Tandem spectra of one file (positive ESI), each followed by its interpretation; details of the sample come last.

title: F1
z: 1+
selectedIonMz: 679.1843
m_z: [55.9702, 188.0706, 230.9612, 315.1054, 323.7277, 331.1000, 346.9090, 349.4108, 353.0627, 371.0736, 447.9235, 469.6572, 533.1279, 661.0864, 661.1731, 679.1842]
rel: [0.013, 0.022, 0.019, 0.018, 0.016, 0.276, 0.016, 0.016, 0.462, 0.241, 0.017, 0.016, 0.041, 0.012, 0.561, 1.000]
Ion C29H36NaO17+, likely [M+Na]+ of C29H36O17; structure open. Eluted at 202 s.
Peak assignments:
  679.1842 = C29H36NaO17+ (precursor)
  661.1731 = C29H34NaO16+ (H2O lost)
  533.1279 = C23H26NaO13+ (C6H10O4 lost)
  371.0736 = C17H16NaO8+
  353.0627 = C17H14NaO7+
  331.1000 = C12H20NaO9+

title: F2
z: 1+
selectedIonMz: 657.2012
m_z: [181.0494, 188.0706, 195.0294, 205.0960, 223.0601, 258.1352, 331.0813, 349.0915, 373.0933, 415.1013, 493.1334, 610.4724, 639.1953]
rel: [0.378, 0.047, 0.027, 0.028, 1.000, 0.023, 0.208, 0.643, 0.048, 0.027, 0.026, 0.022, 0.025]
Ion C29H37O17+, likely [M+H]+ of C29H36O17; structure open. Class: Flavonoids. Eluted at 203 s.
Peak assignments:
  373.0933 = C19H17O8+
  349.0915 = C17H17O8+
  331.0813 = C17H15O7+
  223.0601 = C11H11O5+
  181.0494 = C9H9O4+

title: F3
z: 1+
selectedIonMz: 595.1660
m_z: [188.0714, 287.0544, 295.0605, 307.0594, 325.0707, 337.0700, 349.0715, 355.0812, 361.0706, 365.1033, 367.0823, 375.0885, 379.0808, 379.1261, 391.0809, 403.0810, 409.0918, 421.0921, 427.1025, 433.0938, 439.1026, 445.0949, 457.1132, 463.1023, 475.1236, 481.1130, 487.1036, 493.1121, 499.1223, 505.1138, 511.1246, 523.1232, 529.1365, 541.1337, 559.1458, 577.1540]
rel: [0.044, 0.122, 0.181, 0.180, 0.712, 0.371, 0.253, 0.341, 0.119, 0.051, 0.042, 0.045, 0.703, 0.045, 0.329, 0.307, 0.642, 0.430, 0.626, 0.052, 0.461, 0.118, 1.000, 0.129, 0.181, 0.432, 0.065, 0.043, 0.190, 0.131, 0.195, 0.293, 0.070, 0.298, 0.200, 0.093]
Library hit: Vicenin 2; C27H30O15; [M+H]+; O=c1cc(-c2ccc(O)cc2)oc2c(C3OC(CO)C(O)C(O)C3O)c(O)c(C3OC(CO)C(O)C(O)C3O)c(O)c12. (Phenylpropanoids and polyketides / Flavonoids). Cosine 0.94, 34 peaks. Eluted at 203 s.
Peak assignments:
  559.1458 = C27H27O13+ (2 H2O lost)
  541.1337 = C27H25O12+ (3 H2O lost)
  523.1232 = C27H23O11+ (H8O4 lost)
  511.1246 = C26H23O11+ (CH8O4 lost)
  505.1138 = C27H21O10+ (H10O5 lost)
  493.1121 = C26H21O10+ (CH10O5 lost)
  481.1130 = C25H21O10+ (C2H10O5 lost)
  463.1023 = C25H19O9+ (C2H12O6 lost)
  457.1132 = C23H21O10+ (C4H10O5 lost)
  433.0938 = C24H17O8+ (C3H14O7 lost)
  427.1025 = C22H19O9+ (C5H12O6 lost)
  367.0823 = C20H15O7+
  365.1033 = C21H17O6+
  355.0812 = C19H15O7+
  337.0700 = C19H13O6+
  325.0707 = C18H13O6+
  295.0605 = C17H11O5+

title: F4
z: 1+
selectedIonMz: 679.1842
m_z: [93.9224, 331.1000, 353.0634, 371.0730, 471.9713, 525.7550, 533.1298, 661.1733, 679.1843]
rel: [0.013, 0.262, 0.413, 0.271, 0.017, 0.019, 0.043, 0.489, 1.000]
Ion C29H36NaO17+, likely [M+Na]+ of C29H36O17; structure open. Eluted at 204 s.
Peak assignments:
  679.1843 = C29H36NaO17+ (precursor)
  661.1733 = C29H34NaO16+ (H2O lost)
  533.1298 = C25H25O13+ (C4H11NaO4 lost)
  371.0730 = C17H16NaO8+
  353.0634 = C17H14NaO7+
  331.1000 = C12H20NaO9+

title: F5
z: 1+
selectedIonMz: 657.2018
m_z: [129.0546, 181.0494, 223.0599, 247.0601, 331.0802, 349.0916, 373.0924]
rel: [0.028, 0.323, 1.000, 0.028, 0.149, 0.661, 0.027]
Ion formula C29H37O17+; adduct and structure open. Eluted at 204 s.
Peak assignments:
  349.0916 = C17H17O8+
  223.0599 = C11H11O5+
  181.0494 = C9H9O4+

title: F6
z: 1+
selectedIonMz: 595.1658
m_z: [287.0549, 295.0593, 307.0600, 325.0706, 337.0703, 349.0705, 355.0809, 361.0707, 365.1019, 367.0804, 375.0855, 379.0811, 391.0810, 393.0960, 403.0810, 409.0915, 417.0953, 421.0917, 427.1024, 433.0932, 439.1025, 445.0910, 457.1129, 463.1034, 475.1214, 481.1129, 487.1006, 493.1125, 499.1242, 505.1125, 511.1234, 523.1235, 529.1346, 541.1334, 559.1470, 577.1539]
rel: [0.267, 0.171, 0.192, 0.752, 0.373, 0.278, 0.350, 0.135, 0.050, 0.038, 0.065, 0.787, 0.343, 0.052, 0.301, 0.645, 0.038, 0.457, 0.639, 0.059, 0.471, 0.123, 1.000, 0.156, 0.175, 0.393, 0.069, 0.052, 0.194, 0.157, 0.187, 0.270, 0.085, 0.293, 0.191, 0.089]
[M+H]+, C27H30O15, O=c1cc(-c2ccc(O)cc2)oc2c(C3OC(CO)C(O)C(O)C3O)c(O)c(C3OC(CO)C(O)C(O)C3O)c(O)c12, Vicenin 2 [level 2]. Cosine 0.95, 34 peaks. Eluted at 204 s.
Peak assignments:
  559.1470 = C27H27O13+ (2 H2O lost)
  541.1334 = C27H25O12+ (3 H2O lost)
  523.1235 = C27H23O11+ (H8O4 lost)
  511.1234 = C26H23O11+ (CH8O4 lost)
  505.1125 = C27H21O10+ (H10O5 lost)
  499.1242 = C25H23O11+ (C2H8O4 lost)
  493.1125 = C26H21O10+ (CH10O5 lost)
  481.1129 = C25H21O10+ (C2H10O5 lost)
  463.1034 = C25H19O9+ (C2H12O6 lost)
  457.1129 = C23H21O10+ (C4H10O5 lost)
  445.0910 = C25H17O8+ (C2H14O7 lost)
  433.0932 = C24H17O8+ (C3H14O7 lost)
  427.1024 = C22H19O9+ (C5H12O6 lost)
  365.1019 = C21H17O6+
  355.0809 = C19H15O7+
  337.0703 = C19H13O6+
  325.0706 = C18H13O6+
  307.0600 = C18H11O5+
  287.0549 = C15H11O6+

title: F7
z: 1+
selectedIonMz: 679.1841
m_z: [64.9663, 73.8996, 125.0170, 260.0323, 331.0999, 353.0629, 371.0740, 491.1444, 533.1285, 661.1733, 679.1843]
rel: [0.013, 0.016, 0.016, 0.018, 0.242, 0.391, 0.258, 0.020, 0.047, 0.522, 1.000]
Ion C29H36NaO17+, likely [M+Na]+ of C29H36O17; structure open. Eluted at 205 s.
Peak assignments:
  679.1843 = C29H36NaO17+ (precursor)
  661.1733 = C29H34NaO16+ (H2O lost)
  533.1285 = C23H26NaO13+ (C6H10O4 lost)
  371.0740 = C17H16NaO8+
  353.0629 = C17H14NaO7+
  331.0999 = C12H20NaO9+

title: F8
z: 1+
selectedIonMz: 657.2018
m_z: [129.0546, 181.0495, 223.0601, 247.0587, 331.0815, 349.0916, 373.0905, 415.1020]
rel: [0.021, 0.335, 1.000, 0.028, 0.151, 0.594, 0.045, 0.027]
Ion C29H37O17+, likely [M+H]+ of C29H36O17; structure open. Class: Flavonoids. Eluted at 205 s.
Peak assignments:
  349.0916 = C17H17O8+
  331.0815 = C17H15O7+
  223.0601 = C11H11O5+
  181.0495 = C9H9O4+

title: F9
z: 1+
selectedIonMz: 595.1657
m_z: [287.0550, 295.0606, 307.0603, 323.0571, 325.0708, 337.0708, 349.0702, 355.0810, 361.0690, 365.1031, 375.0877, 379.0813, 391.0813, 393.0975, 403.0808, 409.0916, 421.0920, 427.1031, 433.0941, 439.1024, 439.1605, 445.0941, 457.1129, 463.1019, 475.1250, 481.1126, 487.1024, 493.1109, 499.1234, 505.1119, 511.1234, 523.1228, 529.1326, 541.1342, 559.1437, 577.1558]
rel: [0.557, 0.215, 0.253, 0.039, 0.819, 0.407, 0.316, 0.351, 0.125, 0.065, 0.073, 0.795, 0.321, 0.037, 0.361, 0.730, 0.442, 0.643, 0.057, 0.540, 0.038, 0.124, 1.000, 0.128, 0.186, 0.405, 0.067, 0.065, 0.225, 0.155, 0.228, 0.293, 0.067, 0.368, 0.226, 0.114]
Neutral formula C27H30O15 ([M+H]+); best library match Vicenin 2, SMILES O=c1cc(-c2ccc(O)cc2)oc2c(C3OC(CO)C(O)C(O)C3O)c(O)c(C3OC(CO)C(O)C(O)C3O)c(O)c12. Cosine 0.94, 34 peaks. Eluted at 205 s.
Peak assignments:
  559.1437 = C27H27O13+ (2 H2O lost)
  541.1342 = C27H25O12+ (3 H2O lost)
  523.1228 = C27H23O11+ (H8O4 lost)
  511.1234 = C26H23O11+ (CH8O4 lost)
  505.1119 = C27H21O10+ (H10O5 lost)
  499.1234 = C25H23O11+ (C2H8O4 lost)
  481.1126 = C25H21O10+ (C2H10O5 lost)
  463.1019 = C25H19O9+ (C2H12O6 lost)
  457.1129 = C23H21O10+ (C4H10O5 lost)
  445.0941 = C25H17O8+ (C2H14O7 lost)
  433.0941 = C24H17O8+ (C3H14O7 lost)
  427.1031 = C22H19O9+ (C5H12O6 lost)
  365.1031 = C21H17O6+
  355.0810 = C19H15O7+
  337.0708 = C19H13O6+
  325.0708 = C18H13O6+
  307.0603 = C18H11O5+
  295.0606 = C17H11O5+
  287.0550 = C15H11O6+

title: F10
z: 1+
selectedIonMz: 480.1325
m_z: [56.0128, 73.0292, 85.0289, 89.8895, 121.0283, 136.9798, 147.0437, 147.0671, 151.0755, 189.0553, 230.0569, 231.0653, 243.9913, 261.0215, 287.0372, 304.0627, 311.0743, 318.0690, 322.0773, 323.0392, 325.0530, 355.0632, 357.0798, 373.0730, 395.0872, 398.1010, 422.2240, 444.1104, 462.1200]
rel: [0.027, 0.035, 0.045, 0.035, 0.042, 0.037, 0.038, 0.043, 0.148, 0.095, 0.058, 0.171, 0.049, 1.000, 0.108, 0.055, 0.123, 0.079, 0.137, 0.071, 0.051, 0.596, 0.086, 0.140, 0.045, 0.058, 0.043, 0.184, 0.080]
Not annotated. Eluted at 206 s.

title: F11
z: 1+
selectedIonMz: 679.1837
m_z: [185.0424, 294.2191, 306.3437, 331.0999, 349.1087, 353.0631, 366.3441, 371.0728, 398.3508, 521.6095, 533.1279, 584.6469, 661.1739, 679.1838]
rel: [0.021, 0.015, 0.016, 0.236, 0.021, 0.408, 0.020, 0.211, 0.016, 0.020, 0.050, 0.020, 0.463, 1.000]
Ion C29H36NaO17+, likely [M+Na]+ of C29H36O17; structure open. Eluted at 206 s.
Peak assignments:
  679.1838 = C29H36NaO17+ (precursor)
  661.1739 = C29H34NaO16+ (H2O lost)
  533.1279 = C23H26NaO13+ (C6H10O4 lost)
  353.0631 = C17H14NaO7+
  349.1087 = C21H17O5+
  331.0999 = C12H20NaO9+
  185.0424 = C6H10NaO5+

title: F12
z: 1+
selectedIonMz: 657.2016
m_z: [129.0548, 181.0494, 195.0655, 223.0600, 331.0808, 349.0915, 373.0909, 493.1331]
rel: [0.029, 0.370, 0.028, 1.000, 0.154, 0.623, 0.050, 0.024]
Ion C29H37O17+, likely [M+H]+ of C29H36O17; structure open. Eluted at 206 s.
Peak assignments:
  349.0915 = C17H17O8+
  331.0808 = C17H15O7+
  223.0600 = C11H11O5+
  181.0494 = C9H9O4+

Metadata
Sample origin: Goeppertia ornata
MS platform: Orbitrap Fusion
Material: leaf
Setting: botanical garden, adult live plants
Data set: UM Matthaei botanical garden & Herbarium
